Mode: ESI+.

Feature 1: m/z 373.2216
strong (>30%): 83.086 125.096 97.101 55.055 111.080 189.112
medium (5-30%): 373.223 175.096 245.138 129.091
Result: Ion formula probably C19H33O7+. RT = 4.2 min.
Fragment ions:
m/z 55.055 C4H7+
m/z 83.086 C6H11+
m/z 97.101 C7H13+
m/z 111.080 C7H11O+
m/z 125.096 C8H13O+
m/z 129.091 C7H13O2+
m/z 175.096 C8H15O4+
m/z 189.112 C9H17O4+
m/z 245.138 C12H21O5+
m/z 373.223 C19H33O7+ precursor

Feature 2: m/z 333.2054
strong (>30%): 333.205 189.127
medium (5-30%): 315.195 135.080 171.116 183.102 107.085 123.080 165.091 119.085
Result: Ion formula C20H29O4+; adduct and structure open. RT = 4.2 min.
Fragment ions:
m/z 107.085 C8H11+
m/z 119.085 C9H11+
m/z 123.080 C8H11O+
m/z 135.080 C9H11O+
m/z 165.091 C10H13O2+
m/z 171.116 C13H15+
m/z 183.102 C10H15O3+
m/z 189.127 C13H17O+
m/z 315.195 C20H27O3+ loss of H2O
m/z 333.205 C20H29O4+ precursor

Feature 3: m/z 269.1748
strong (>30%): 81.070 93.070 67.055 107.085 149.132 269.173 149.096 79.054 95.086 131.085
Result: Ion formula C15H25O4+; adduct and structure open. RT = 4.2 min.
Fragment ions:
m/z 67.055 C5H7+
m/z 79.054 C6H7+
m/z 81.070 C6H9+
m/z 93.070 C7H9+
m/z 95.086 C7H11+
m/z 107.085 C8H11+
m/z 131.085 C10H11+
m/z 149.096 C10H13O+
m/z 149.132 C11H17+
m/z 269.173 C15H25O4+ precursor

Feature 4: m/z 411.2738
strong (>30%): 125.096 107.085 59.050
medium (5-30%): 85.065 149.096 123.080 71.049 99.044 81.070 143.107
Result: Ion formula C23H39O6+; adduct and structure open. RT = 4.3 min.
Fragment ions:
m/z 59.050 C3H7O+
m/z 71.049 C4H7O+
m/z 81.070 C6H9+
m/z 85.065 C5H9O+
m/z 99.044 C5H7O2+
m/z 107.085 C8H11+
m/z 123.080 C8H11O+
m/z 125.096 C8H13O+
m/z 143.107 C8H15O2+
m/z 149.096 C10H13O+

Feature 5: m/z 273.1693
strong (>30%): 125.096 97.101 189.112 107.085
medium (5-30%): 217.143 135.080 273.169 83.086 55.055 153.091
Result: Ion C14H25O5+, likely [M+H]+ of C14H24O5; structure open. RT = 4.3 min.
Fragment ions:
m/z 55.055 C4H7+
m/z 83.086 C6H11+
m/z 97.101 C7H13+
m/z 107.085 C8H11+
m/z 125.096 C8H13O+
m/z 135.080 C9H11O+
m/z 153.091 C9H13O2+
m/z 189.112 C9H17O4+ loss of C5H8O
m/z 217.143 C11H21O4+ loss of C3H4O
m/z 273.169 C14H25O5+ precursor

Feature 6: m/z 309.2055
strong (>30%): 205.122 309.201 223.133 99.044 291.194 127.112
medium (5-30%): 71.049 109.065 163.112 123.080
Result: No confident match or formula. RT = 4.3 min

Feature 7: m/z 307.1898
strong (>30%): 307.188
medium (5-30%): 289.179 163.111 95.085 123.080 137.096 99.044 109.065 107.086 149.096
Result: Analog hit: FA 18:3;O2 | [M+H-H2O]+ | delta +13.9793 | +O -H2. Ion formula C18H27O4+. The formula is firmer than the structure. RT = 4.3 min.
Fragment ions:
m/z 95.085 C7H11+
m/z 99.044 C5H7O2+
m/z 107.086 C8H11+
m/z 109.065 C7H9O+
m/z 123.080 C8H11O+
m/z 137.096 C9H13O+
m/z 149.096 C10H13O+
m/z 163.111 C11H15O+
m/z 289.179 C18H25O3+ loss of H2O
m/z 307.188 C18H27O4+ precursor

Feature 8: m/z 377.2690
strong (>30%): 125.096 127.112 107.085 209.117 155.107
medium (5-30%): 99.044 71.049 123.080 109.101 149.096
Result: Ion formula probably C23H37O4+. This ion alone may not settle the call. RT = 4.3 min.
Fragment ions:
m/z 71.049 C4H7O+
m/z 99.044 C5H7O2+
m/z 107.085 C8H11+
m/z 109.101 C8H13+
m/z 123.080 C8H11O+
m/z 125.096 C8H13O+
m/z 127.112 C8H15O+
m/z 149.096 C10H13O+
m/z 155.107 C9H15O2+
m/z 209.117 C12H17O3+

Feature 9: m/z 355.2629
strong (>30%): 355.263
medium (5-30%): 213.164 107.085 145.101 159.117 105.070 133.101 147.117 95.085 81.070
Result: Ion formula C24H35O2+; adduct and structure open. Likely class: Steroids and steroid derivatives. RT = 4.3 min.
Fragment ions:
m/z 81.070 C6H9+
m/z 95.085 C7H11+
m/z 105.070 C8H9+
m/z 107.085 C8H11+
m/z 133.101 C10H13+
m/z 145.101 C11H13+
m/z 147.117 C11H15+
m/z 159.117 C12H15+
m/z 213.164 C16H21+
m/z 355.263 C24H35O2+ precursor

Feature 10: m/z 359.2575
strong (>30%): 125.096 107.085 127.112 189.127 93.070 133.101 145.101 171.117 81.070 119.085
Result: Unassigned. RT = 4.3 min

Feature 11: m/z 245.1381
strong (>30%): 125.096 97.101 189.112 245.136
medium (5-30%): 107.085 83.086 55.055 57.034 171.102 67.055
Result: Ion formula C12H21O5+; adduct and structure open. RT = 4.3 min.
Fragment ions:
m/z 55.055 C4H7+
m/z 57.034 C3H5O+
m/z 67.055 C5H7+
m/z 83.086 C6H11+
m/z 97.101 C7H13+
m/z 107.085 C8H11+
m/z 125.096 C8H13O+
m/z 171.102 C9H15O3+ loss of C3H6O2
m/z 189.112 C9H17O4+ loss of C3H4O
m/z 245.136 C12H21O5+ precursor

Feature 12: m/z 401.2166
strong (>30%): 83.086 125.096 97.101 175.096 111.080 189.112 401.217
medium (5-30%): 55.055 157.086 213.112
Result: Ion formula probably C20H33O8+. RT = 4.4 min.
Fragment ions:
m/z 55.055 C4H7+
m/z 83.086 C6H11+
m/z 97.101 C7H13+
m/z 111.080 C7H11O+
m/z 125.096 C8H13O+
m/z 157.086 C8H13O3+
m/z 175.096 C8H15O4+
m/z 189.112 C9H17O4+
m/z 213.112 C11H17O4+
m/z 401.217 C20H33O8+ precursor

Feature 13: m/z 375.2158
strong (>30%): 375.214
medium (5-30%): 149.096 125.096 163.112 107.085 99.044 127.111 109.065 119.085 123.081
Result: Unknown. RT = 4.4 min

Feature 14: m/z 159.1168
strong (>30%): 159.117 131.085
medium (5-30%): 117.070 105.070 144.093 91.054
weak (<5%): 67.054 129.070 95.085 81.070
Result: Ion formula C12H15+; adduct and structure open. RT = 4.4 min.
Fragment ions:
m/z 67.054 C5H7+ loss of C7H8
m/z 81.070 C6H9+ loss of C6H6
m/z 91.054 C7H7+ loss of C5H8
m/z 95.085 C7H11+ loss of C5H4
m/z 105.070 C8H9+ loss of C4H6
m/z 117.070 C9H9+ loss of C3H6
m/z 129.070 C10H9+ loss of C2H6
m/z 131.085 C10H11+ loss of C2H4
m/z 144.093 C11H12+•
m/z 159.117 C12H15+ precursor

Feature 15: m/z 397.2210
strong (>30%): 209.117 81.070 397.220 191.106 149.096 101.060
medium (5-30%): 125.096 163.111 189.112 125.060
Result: Ion formula probably C21H33O7+. This ion alone may not settle the call. RT = 4.5 min.
Fragment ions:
m/z 81.070 C6H9+
m/z 101.060 C5H9O2+
m/z 125.060 C7H9O2+
m/z 125.096 C8H13O+
m/z 149.096 C10H13O+
m/z 163.111 C11H15O+
m/z 189.112 C9H17O4+
m/z 191.106 C12H15O2+
m/z 209.117 C12H17O3+
m/z 397.220 C21H33O7+ precursor

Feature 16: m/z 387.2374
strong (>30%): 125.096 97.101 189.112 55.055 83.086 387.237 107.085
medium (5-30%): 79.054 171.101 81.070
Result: Ion formula C20H35O7+; adduct and structure open. RT = 4.5 min.
Fragment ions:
m/z 55.055 C4H7+
m/z 79.054 C6H7+
m/z 81.070 C6H9+
m/z 83.086 C6H11+
m/z 97.101 C7H13+
m/z 107.085 C8H11+
m/z 125.096 C8H13O+
m/z 171.101 C9H15O3+
m/z 189.112 C9H17O4+
m/z 387.237 C20H35O7+ precursor

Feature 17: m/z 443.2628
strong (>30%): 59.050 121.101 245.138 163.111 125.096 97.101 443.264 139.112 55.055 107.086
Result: Formula only (level 4): C23H38O8, [M+H]+. RT = 4.5 min.
Fragment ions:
m/z 55.055 C4H7+
m/z 59.050 C3H7O+
m/z 97.101 C7H13+
m/z 107.086 C8H11+
m/z 125.096 C8H13O+
m/z 139.112 C9H15O+
m/z 163.111 C11H15O+
m/z 245.138 C12H21O5+
m/z 443.264 C23H39O8+ precursor

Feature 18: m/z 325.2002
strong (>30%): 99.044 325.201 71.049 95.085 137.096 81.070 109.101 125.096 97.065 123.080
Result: Ion formula C18H29O5+; adduct and structure open. RT = 4.5 min.
Fragment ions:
m/z 71.049 C4H7O+
m/z 81.070 C6H9+
m/z 95.085 C7H11+
m/z 97.065 C6H9O+
m/z 99.044 C5H7O2+
m/z 109.101 C8H13+
m/z 123.080 C8H11O+
m/z 125.096 C8H13O+
m/z 137.096 C9H13O+
m/z 325.201 C18H29O5+ precursor

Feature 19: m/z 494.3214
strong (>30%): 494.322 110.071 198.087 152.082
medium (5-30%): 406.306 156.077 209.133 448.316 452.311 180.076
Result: Ion C26H44N3O6+, likely [M+H]+ of C26H43N3O6; structure open. Likely class: Carboxylic acids and derivatives. RT = 4.5 min.
Fragment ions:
m/z 110.071 C5H8N3+
m/z 152.082 C7H10N3O+
m/z 156.077 C6H10N3O2+
m/z 180.076 C8H10N3O2+
m/z 198.087 C8H12N3O3+
m/z 209.133 C16H17+
m/z 406.306 C23H40N3O3+ loss of C3H4O3
m/z 448.316 C25H42N3O4+ loss of CH2O2
m/z 452.311 C24H42N3O5+ loss of C2H2O
m/z 494.322 C26H44N3O6+ precursor
Candidates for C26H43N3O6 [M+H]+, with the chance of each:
CC(=O)N(C(=O)CCCCCCCCCCCCCCCCC(=O)O)C(Cc1cnc[nH]1)C(=O)O (in silico), p=0.17
something else, p=0.83

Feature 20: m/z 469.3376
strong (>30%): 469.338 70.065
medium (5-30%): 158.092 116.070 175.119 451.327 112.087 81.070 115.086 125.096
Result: Ion formula probably C24H45N4O5+. Likely class: Carboxylic acids and derivatives. RT = 4.5 min.
Fragment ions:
m/z 70.065 C4H8N+
m/z 81.070 C6H9+
m/z 112.087 C5H10N3+
m/z 115.086 C5H11N2O+
m/z 116.070 C5H10NO2+
m/z 125.096 C8H13O+
m/z 158.092 C6H12N3O2+
m/z 175.119 C6H15N4O2+
m/z 451.327 C24H43N4O4+ loss of H2O
m/z 469.338 C24H45N4O5+ precursor

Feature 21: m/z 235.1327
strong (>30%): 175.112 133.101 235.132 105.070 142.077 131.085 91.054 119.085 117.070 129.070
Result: Ion formula C14H19O3+; adduct and structure open. RT = 4.5 min.
Fragment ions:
m/z 91.054 C7H7+
m/z 105.070 C8H9+
m/z 117.070 C9H9+
m/z 119.085 C9H11+
m/z 129.070 C10H9+
m/z 131.085 C10H11+
m/z 133.101 C10H13+
m/z 142.077 C11H10+•
m/z 175.112 C12H15O+ loss of C2H4O2
m/z 235.132 C14H19O3+ precursor

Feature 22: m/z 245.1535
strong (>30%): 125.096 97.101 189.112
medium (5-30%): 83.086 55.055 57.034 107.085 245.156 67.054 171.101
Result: Ion formula C16H21O2+; adduct and structure open. RT = 4.6 min.
Fragment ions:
m/z 55.055 C4H7+
m/z 57.034 C3H5O+
m/z 67.054 C5H7+
m/z 83.086 C6H11+
m/z 97.101 C7H13+
m/z 107.085 C8H11+
m/z 125.096 C8H13O+
m/z 245.156 C16H21O2+ precursor

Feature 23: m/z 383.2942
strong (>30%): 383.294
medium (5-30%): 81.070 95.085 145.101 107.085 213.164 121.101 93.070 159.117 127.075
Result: Ion formula C26H39O2+; adduct and structure open. RT = 4.6 min.
Fragment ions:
m/z 81.070 C6H9+
m/z 93.070 C7H9+
m/z 95.085 C7H11+
m/z 107.085 C8H11+
m/z 127.075 C7H11O2+
m/z 145.101 C11H13+
m/z 159.117 C12H15+
m/z 213.164 C16H21+
m/z 383.294 C26H39O2+ precursor

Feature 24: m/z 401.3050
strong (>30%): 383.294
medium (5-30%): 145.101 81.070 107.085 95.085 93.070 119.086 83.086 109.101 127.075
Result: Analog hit: Muricholic acid | CC(CCC(=O)O)C1CCC2C3C(O)C(O)C4CC(O)CCC4(C)C3CCC12C | [M+H-2H2O]+ | delta +28.0313 | +C2H4. That gives C26H41O3+. The formula is firmer than the structure. RT = 4.6 min.
Fragment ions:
m/z 81.070 C6H9+
m/z 83.086 C6H11+
m/z 93.070 C7H9+
m/z 95.085 C7H11+
m/z 107.085 C8H11+
m/z 109.101 C8H13+
m/z 119.086 C9H11+
m/z 127.075 C7H11O2+
m/z 145.101 C11H13+
m/z 383.294 C26H39O2+ loss of H2O

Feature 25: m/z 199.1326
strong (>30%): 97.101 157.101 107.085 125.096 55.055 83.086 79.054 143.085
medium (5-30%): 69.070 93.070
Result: Ion formula C11H19O3+; adduct and structure open. RT = 4.6 min.
Fragment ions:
m/z 55.055 C4H7+
m/z 69.070 C5H9+
m/z 79.054 C6H7+
m/z 83.086 C6H11+
m/z 93.070 C7H9+
m/z 97.101 C7H13+
m/z 107.085 C8H11+ loss of C3H8O3
m/z 125.096 C8H13O+ loss of C3H6O2

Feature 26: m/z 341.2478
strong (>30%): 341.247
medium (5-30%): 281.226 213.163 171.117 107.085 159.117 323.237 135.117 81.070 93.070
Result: Ion C23H33O2+, likely [M+H-2H2O]+ of C23H36O4; structure open. RT = 4.6 min.
Fragment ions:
m/z 81.070 C6H9+
m/z 93.070 C7H9+
m/z 107.085 C8H11+
m/z 135.117 C10H15+
m/z 159.117 C12H15+
m/z 171.117 C13H15+
m/z 213.163 C16H21+
m/z 281.226 C21H29+ loss of C2H4O2
m/z 323.237 C23H31O+ loss of H2O
m/z 341.247 C23H33O2+ precursor
Candidates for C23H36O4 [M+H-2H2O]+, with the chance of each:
CC(CC(=O)O)C1CCC2C3C=CC4CC(O)CCC4(C)C3CC(O)C12C, p=0.08
CC(CC(=O)O)C1C=CC2C3C(O)CC4CC(O)CCC4(C)C3CCC12C (in silico), p=0.03
something else, p=0.89

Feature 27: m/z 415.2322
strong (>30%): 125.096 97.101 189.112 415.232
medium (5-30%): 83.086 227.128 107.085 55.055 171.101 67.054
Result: Ion formula C21H35O8+; adduct and structure open. RT = 4.6 min.
Fragment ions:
m/z 55.055 C4H7+
m/z 67.054 C5H7+
m/z 83.086 C6H11+
m/z 97.101 C7H13+
m/z 107.085 C8H11+
m/z 125.096 C8H13O+
m/z 171.101 C9H15O3+
m/z 189.112 C9H17O4+
m/z 227.128 C12H19O4+
m/z 415.232 C21H35O8+ precursor

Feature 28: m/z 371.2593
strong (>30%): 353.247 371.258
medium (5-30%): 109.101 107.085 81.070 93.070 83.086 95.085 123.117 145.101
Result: Level 3: related to the [M+H-H2O]+ ion of Deoxycholic acid, CC(CCC(=O)O)C1CCC2C3CCC4CC(O)CCC4(C)C3CC(O)C12C, with -H4 (-4.0313 Da). Ion formula C24H35O3+. The link is tentative. RT = 4.6 min.
Fragment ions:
m/z 81.070 C6H9+
m/z 83.086 C6H11+
m/z 93.070 C7H9+
m/z 95.085 C7H11+
m/z 107.085 C8H11+
m/z 109.101 C8H13+
m/z 123.117 C9H15+
m/z 145.101 C11H13+
m/z 353.247 C24H33O2+ loss of H2O
m/z 371.258 C24H35O3+ precursor

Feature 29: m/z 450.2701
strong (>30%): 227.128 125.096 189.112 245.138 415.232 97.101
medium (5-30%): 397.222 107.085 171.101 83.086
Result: Ion formula probably C21H40NO9+. RT = 4.6 min.
Fragment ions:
m/z 83.086 C6H11+
m/z 97.101 C7H13+
m/z 107.085 C8H11+
m/z 125.096 C8H13O+
m/z 171.101 C9H15O3+
m/z 189.112 C9H17O4+
m/z 227.128 C12H19O4+
m/z 245.138 C12H21O5+
m/z 397.222 C21H33O7+ loss of 2 H2O + NH3
m/z 415.232 C21H35O8+ loss of H2O + NH3

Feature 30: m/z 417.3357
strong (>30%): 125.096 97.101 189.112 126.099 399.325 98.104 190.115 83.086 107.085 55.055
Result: Ion formula C27H45O3+; adduct and structure open. Likely class: Steroids and steroid derivatives. RT = 4.6 min.
Fragment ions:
m/z 55.055 C4H7+
m/z 83.086 C6H11+
m/z 97.101 C7H13+
m/z 107.085 C8H11+
m/z 125.096 C8H13O+
m/z 399.325 C27H43O2+ loss of H2O

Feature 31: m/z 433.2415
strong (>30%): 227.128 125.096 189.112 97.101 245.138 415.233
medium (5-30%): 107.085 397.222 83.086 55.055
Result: Ion formula probably C21H37O9+. RT = 4.7 min.
Fragment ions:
m/z 55.055 C4H7+
m/z 83.086 C6H11+
m/z 97.101 C7H13+
m/z 107.085 C8H11+
m/z 125.096 C8H13O+
m/z 189.112 C9H17O4+
m/z 227.128 C12H19O4+
m/z 245.138 C12H21O5+
m/z 397.222 C21H33O7+ loss of 2 H2O
m/z 415.233 C21H35O8+ loss of H2O

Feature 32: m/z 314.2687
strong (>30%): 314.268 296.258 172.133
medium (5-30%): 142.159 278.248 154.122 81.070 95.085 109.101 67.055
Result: Ion formula C18H36NO3+; adduct and structure open. RT = 4.7 min.
Fragment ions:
m/z 67.055 C5H7+
m/z 81.070 C6H9+
m/z 95.085 C7H11+
m/z 109.101 C8H13+
m/z 142.159 C9H20N+
m/z 154.122 C9H16NO+
m/z 172.133 C9H18NO2+
m/z 278.248 C18H32NO+ loss of 2 H2O
m/z 296.258 C18H34NO2+ loss of H2O
m/z 314.268 C18H36NO3+ precursor

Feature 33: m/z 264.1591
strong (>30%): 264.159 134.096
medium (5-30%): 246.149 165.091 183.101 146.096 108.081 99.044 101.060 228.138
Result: Ion formula C15H22NO3+; adduct and structure open. RT = 4.7 min.
Fragment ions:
m/z 99.044 C5H7O2+
m/z 101.060 C5H9O2+
m/z 108.081 C7H10N+
m/z 134.096 C9H12N+
m/z 146.096 C10H12N+
m/z 165.091 C10H13O2+ loss of C5H9NO
m/z 183.101 C10H15O3+ loss of C5H7N
m/z 228.138 C15H18NO+ loss of 2 H2O
m/z 246.149 C15H20NO2+ loss of H2O
m/z 264.159 C15H22NO3+ precursor

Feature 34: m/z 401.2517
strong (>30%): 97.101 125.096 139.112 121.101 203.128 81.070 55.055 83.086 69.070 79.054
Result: Ion C21H37O7+, likely [M+H]+ of C21H36O7; structure open. RT = 4.7 min.
Fragment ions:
m/z 55.055 C4H7+
m/z 69.070 C5H9+
m/z 79.054 C6H7+
m/z 81.070 C6H9+
m/z 83.086 C6H11+
m/z 97.101 C7H13+
m/z 125.096 C8H13O+
m/z 139.112 C9H15O+
m/z 203.128 C10H19O4+
Candidates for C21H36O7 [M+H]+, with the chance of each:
Bonactin, CCC(O)CC1CCC(C(C)C(=O)OC(C)CC2CCC(C(C)C(=O)O)O2)O1, p=0.10
something else, p=0.90

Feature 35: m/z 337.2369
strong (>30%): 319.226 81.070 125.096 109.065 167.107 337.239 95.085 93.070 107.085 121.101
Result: Ion formula C20H33O4+; adduct and structure open. RT = 4.7 min.
Fragment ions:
m/z 81.070 C6H9+
m/z 93.070 C7H9+
m/z 95.085 C7H11+
m/z 107.085 C8H11+
m/z 109.065 C7H9O+
m/z 125.096 C8H13O+
m/z 167.107 C10H15O2+
m/z 319.226 C20H31O3+ loss of H2O
m/z 337.239 C20H33O4+ precursor

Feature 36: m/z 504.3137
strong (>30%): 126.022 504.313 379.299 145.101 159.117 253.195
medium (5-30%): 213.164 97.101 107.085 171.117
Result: The ion is best explained as C29H46NO4S+. RT = 4.7 min.
Fragment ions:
m/z 97.101 C7H13+
m/z 107.085 C8H11+
m/z 126.022 C2H8NO3S+
m/z 145.101 C11H13+
m/z 159.117 C12H15+
m/z 171.117 C13H15+
m/z 213.164 C16H21+
m/z 253.195 C19H25+
m/z 379.299 C27H39O+
m/z 504.313 C29H46NO4S+ precursor

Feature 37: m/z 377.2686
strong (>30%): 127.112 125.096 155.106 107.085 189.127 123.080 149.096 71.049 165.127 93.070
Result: Ion formula C23H37O4+; adduct and structure open. This ion alone may not settle the call. RT = 4.7 min.
Fragment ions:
m/z 71.049 C4H7O+
m/z 93.070 C7H9+
m/z 107.085 C8H11+
m/z 123.080 C8H11O+
m/z 125.096 C8H13O+
m/z 127.112 C8H15O+
m/z 149.096 C10H13O+
m/z 155.106 C9H15O2+
m/z 165.127 C11H17O+
m/z 189.127 C13H17O+

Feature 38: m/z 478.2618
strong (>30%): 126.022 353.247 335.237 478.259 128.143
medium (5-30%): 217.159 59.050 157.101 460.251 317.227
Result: Level 3: related to the [M+H-2H2O]+ ion of taurohyocholic acid, CC(CCC(=O)NCCS(=O)(=O)O)C1CCC2C3C(O)C(O)C4CC(O)CCC4(C)C3CCC12C, with -H2 (-2.0157 Da). Ion formula C26H40NO5S+. The link is tentative. RT = 4.7 min.
Fragment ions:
m/z 126.022 C2H8NO3S+
m/z 157.101 C12H13+
m/z 317.227 C24H29+
m/z 335.237 C24H31O+
m/z 353.247 C24H33O2+
m/z 460.251 C26H38NO4S+ loss of H2O
m/z 478.259 C26H40NO5S+ precursor

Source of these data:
Source given for the study: environmental samples
MS platform: Q Exactive
Preparation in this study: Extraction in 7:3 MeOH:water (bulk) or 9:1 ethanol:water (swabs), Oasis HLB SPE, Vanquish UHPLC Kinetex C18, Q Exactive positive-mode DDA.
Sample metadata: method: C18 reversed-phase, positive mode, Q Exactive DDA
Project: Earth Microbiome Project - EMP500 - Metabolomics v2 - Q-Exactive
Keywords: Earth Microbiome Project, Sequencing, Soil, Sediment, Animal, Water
